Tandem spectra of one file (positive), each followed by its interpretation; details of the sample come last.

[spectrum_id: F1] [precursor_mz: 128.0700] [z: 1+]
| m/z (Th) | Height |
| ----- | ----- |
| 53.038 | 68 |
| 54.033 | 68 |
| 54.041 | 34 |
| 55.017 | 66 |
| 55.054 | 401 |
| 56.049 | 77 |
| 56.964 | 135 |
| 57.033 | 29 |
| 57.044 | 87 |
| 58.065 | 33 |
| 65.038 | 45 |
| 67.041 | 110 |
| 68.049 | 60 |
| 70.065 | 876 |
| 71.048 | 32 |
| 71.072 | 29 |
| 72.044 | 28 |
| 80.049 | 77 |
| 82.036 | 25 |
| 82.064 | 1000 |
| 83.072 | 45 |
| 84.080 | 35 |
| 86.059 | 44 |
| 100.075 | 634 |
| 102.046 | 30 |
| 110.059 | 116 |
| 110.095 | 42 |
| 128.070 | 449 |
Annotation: The ion is C6H10NO2+. Observed at 1.9 min.
Assigned peaks: 53.038 C4H5+; 54.033 C3H4N+; 55.017 C3H3O+; 55.054 C4H7+; 56.049 C3H6N+; 65.038 C5H5+; 68.049 C4H6N+; 70.065 C4H8N+; 80.049 C5H6N+; 82.064 C5H8N+; 86.059 C4H8NO+; 100.075 C5H10NO+; 110.059 C6H8NO+; 128.070 precursor

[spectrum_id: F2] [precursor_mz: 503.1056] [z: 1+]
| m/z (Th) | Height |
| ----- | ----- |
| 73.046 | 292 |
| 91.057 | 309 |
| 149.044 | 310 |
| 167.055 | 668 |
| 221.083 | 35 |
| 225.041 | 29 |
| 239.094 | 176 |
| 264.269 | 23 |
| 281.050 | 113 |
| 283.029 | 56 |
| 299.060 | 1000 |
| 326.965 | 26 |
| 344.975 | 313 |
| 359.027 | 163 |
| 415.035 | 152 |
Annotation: No annotation. Observed at 1.9 min.

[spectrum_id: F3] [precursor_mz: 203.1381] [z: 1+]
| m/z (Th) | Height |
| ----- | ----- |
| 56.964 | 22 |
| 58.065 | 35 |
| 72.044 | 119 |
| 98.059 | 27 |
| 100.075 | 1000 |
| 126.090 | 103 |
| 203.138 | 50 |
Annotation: The ion is C9H19N2O3+. Class: Carboxylic acids and derivatives. Observed at 1.8 min.
Assigned peaks: 72.044 C3H6NO+; 100.075 C5H10NO+; 126.090 C7H12NO+; 203.138 precursor

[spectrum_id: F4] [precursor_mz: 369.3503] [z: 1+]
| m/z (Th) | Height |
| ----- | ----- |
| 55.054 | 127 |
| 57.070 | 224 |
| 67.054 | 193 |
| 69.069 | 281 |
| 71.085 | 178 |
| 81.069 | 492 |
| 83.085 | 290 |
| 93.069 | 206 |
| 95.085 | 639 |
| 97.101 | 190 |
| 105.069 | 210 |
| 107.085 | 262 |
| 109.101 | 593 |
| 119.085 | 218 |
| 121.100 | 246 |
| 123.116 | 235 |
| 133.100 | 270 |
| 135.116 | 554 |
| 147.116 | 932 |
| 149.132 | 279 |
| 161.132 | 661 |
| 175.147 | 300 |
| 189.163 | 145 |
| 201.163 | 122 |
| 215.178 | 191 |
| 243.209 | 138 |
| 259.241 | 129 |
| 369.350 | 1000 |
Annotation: The ion is C27H45+. Class: Steroids and steroid derivatives. Observed at 1.9 min.
Assigned peaks: 55.054 C4H7+; 57.070 C4H9+; 67.054 C5H7+; 69.069 C5H9+; 71.085 C5H11+; 81.069 C6H9+; 83.085 C6H11+; 93.069 C7H9+; 95.085 C7H11+; 97.101 C7H13+; 105.069 C8H9+; 107.085 C8H11+; 109.101 C8H13+; 119.085 C9H11+; 121.100 C9H13+; 123.116 C9H15+; 133.100 C10H13+; 135.116 C10H15+; 147.116 C11H15+; 149.132 C11H17+; 161.132 C12H17+; 175.147 C13H19+; 189.163 C14H21+; 201.163 C15H21+; 215.178 C16H23+; 243.209 C18H27+; 259.241 C19H31+; 369.350 precursor

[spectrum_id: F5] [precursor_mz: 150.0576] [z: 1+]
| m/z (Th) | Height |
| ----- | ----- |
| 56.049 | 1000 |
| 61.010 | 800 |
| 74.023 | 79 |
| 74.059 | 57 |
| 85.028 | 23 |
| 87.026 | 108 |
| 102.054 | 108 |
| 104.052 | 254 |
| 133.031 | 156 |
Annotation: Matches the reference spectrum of Methionine. Formula C5H11NO2S, ion [M+H]+, structure C(N)(CCSC)C(=O)O. Observed at 1.9 min.
Assigned peaks: 56.049 C3H6N+; 61.010 C2H5S+; 74.023 C2H4NO2+; 74.059 C3H8NO+; 85.028 C4H5O2+; 87.026 C4H7S+; 102.054 C4H8NO2+; 104.052 C4H10NS+; 133.031 C5H9O2S+

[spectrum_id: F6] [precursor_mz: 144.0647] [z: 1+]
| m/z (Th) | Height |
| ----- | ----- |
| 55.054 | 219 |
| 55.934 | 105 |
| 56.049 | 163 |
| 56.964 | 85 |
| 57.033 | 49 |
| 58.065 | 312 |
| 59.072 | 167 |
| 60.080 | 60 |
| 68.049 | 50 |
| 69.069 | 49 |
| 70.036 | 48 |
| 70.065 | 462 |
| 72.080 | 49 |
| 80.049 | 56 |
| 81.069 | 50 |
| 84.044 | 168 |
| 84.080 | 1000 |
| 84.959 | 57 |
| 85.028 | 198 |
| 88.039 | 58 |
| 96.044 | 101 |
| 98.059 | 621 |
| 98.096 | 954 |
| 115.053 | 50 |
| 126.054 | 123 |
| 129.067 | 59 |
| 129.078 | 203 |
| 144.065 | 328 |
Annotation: The ion is C6H10NO3+. Observed at 1.8 min.
Assigned peaks: 55.054 C4H7+; 56.049 C3H6N+; 57.033 C3H5O+; 58.065 C3H8N+; 60.080 C3H10N+; 68.049 C4H6N+; 69.069 C5H9+; 70.065 C4H8N+; 72.080 C4H10N+; 80.049 C5H6N+; 84.044 C4H6NO+; 85.028 C4H5O2+; 88.039 C3H6NO2+; 96.044 C5H6NO+; 98.059 C5H8NO+; 126.054 C6H8NO2+; 144.065 precursor

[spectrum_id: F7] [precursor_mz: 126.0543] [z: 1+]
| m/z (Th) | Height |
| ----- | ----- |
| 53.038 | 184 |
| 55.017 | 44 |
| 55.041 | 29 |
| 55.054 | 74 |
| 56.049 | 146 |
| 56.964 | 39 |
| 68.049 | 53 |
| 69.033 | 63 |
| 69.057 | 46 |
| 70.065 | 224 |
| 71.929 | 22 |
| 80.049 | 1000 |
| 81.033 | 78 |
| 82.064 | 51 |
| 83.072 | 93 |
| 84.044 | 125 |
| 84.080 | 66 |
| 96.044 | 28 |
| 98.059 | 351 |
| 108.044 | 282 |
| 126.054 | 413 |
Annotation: The ion is C6H8NO2+. Observed at 1.8 min.
Assigned peaks: 53.038 C4H5+; 55.017 C3H3O+; 55.054 C4H7+; 56.049 C3H6N+; 68.049 C4H6N+; 69.033 C4H5O+; 70.065 C4H8N+; 80.049 C5H6N+; 81.033 C5H5O+; 82.064 C5H8N+; 84.044 C4H6NO+; 98.059 C5H8NO+; 108.044 C6H6NO+; 126.054 precursor

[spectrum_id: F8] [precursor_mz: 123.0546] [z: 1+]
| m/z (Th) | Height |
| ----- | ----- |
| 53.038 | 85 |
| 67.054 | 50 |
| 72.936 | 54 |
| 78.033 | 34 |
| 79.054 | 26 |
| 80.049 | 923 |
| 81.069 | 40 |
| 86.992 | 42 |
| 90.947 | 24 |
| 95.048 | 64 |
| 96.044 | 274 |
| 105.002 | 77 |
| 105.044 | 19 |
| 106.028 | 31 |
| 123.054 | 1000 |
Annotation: Putatively Nicotinamide (C6H6N2O, [M+H]+): NC(=O)c1cccnc1 Ambiguous: Isonicotinamide (NC(=O)c1ccncc1) fits too. (Organoheterocyclic compounds / Pyridines and derivatives). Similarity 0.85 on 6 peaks. Observed at 1.9 min.
Assigned peaks: 53.038 C4H5+; 78.033 C5H4N+; 80.049 C5H6N+; 96.044 C5H6NO+; 105.044 C6H5N2+; 106.028 C6H4NO+; 123.054 precursor

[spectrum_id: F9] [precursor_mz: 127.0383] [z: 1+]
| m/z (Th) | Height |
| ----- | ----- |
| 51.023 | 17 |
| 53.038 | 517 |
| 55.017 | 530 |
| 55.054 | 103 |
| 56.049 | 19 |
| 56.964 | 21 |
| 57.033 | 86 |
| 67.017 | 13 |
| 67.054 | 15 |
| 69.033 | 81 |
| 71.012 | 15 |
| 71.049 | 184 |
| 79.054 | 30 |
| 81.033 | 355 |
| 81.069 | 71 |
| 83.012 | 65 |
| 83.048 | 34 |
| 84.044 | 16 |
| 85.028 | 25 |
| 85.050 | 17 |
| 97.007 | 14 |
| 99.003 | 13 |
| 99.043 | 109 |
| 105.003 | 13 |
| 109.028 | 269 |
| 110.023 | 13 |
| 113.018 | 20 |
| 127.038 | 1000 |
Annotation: The ion is C6H7O3+. Observed at 1.8 min.
Assigned peaks: 53.038 C4H5+; 55.017 C3H3O+; 55.054 C4H7+; 57.033 C3H5O+; 69.033 C4H5O+; 71.049 C4H7O+; 81.033 C5H5O+; 83.012 C4H3O2+; 83.048 C5H7O+; 85.028 C4H5O2+; 99.043 C5H7O2+; 109.028 C6H5O2+; 127.038 precursor

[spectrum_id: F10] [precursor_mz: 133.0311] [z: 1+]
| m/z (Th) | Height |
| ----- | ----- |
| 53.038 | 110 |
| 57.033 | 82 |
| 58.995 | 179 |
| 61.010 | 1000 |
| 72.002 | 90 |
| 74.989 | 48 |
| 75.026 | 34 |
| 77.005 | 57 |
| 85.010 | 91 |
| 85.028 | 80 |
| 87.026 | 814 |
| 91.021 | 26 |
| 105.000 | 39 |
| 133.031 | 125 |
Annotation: The ion is C5H9O2S+. Class: Lactones. Observed at 1.9 min.
Assigned peaks: 53.038 C4H5+; 57.033 C3H5O+; 58.995 C2H3S+; 61.010 C2H5S+; 74.989 C2H3OS+; 77.005 C2H5OS+; 85.010 C4H5S+; 85.028 C4H5O2+; 87.026 C4H7S+; 133.031 precursor

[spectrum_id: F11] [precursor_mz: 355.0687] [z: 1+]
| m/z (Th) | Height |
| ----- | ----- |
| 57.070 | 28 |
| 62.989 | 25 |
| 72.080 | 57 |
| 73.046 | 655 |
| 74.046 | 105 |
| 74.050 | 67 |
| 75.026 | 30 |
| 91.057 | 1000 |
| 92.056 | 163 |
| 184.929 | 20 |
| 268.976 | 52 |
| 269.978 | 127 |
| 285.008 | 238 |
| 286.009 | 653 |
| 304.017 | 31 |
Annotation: No annotation. Observed at 1.8 min.

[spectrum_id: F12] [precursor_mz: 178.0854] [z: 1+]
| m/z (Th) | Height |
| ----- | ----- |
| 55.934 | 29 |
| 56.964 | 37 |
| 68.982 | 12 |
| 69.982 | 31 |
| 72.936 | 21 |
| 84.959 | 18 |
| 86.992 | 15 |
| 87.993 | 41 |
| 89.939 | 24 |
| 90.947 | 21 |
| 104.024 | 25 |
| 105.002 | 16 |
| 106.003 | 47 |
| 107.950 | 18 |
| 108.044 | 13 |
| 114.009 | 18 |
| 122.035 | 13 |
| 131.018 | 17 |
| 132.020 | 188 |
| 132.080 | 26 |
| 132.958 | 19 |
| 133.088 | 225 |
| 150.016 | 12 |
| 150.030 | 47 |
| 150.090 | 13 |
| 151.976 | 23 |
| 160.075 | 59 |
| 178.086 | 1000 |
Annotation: Likely formula C10H11NO2 ([M+H]+, ion C10H12NO2+). Observed at 1.9 min.
Possible structures for C10H11NO2 [M+H]+ (probability): 24% 2-(6,7-dihydro-5H-cyclopenta[b]pyridin-3-yl)acetic acid, O=C(O)Cc1cnc2c(c1)CCC2; 6% 2-(6-cyclopropyl-3-pyridinyl)acetic acid, O=C(O)Cc1ccc(C2CC2)nc1; 70% none of these
Assigned peaks: 104.024 C7H4O+•; 108.044 C6H6NO+; 132.080 C9H10N+; 150.090 C9H12NO+; 160.075 C10H10NO+; 178.086 precursor

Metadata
Species: Homo sapiens
Acquired on: Orbitrap Fusion Lumos
Study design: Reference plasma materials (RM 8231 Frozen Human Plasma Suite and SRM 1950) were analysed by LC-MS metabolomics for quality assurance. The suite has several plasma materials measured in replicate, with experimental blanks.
Material: plasma (NIST RM 8231 suite)
Method: C18 HSS T3, positive mode
Group: suite 3 material A
Extract: cold ethanol protein precipitation
Data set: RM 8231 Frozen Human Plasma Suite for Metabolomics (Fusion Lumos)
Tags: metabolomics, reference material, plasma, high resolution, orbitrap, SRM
